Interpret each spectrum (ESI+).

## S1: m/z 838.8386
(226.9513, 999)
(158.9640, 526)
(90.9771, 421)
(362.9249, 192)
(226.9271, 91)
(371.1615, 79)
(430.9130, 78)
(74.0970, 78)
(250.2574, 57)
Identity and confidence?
No annotation. It comes off at 776 s.

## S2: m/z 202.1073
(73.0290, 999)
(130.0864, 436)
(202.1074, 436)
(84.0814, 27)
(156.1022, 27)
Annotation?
Ion formula C9H16NO4+; adduct and structure open. (p = 0.99). It comes off at 770 s.

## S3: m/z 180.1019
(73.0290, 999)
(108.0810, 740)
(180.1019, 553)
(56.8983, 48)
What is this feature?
C10H14NO2+; most likely C10H13NO2 as [M+H]+. No structure assigned. (p = 0.96). It comes off at 779 s.

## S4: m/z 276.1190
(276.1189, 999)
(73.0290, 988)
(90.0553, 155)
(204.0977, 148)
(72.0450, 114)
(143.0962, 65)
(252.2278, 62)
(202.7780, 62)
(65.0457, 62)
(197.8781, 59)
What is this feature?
Ion formula C10H18N3O6+; adduct and structure open. (p = 0.96). It comes off at 777 s.

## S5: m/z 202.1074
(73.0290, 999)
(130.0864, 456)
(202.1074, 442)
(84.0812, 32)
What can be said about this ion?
Ion formula C9H16NO4+; adduct and structure open. (p = 0.99). It comes off at 781 s.

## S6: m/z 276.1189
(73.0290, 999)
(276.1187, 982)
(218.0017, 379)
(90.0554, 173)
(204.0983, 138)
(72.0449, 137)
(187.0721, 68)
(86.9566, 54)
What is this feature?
Ion formula C10H18N3O6+; adduct and structure open. (p = 0.96). It comes off at 770 s.

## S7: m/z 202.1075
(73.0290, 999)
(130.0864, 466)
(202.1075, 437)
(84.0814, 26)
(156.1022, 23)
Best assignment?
Ion formula C9H16NO4+; adduct and structure open. Class: Carboxylic acids and derivatives. (p = 0.99). It comes off at 775 s.

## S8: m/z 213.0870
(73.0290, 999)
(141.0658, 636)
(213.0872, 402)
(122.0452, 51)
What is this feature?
C9H13N2O4+; most likely C9H12N2O4 as [M+H]+. No structure assigned. (p = 0.93). It comes off at 766 s.

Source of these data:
Source given for the study: environmental samples
Acquired on: Q Exactive
Study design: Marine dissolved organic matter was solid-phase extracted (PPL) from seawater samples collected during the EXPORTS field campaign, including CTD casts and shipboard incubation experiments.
This injection: material: seawater dissolved organic matter (PPL extract); setting: CTD cast seawater; method: LC-MS/MS positive mode, Q Exactive
Project: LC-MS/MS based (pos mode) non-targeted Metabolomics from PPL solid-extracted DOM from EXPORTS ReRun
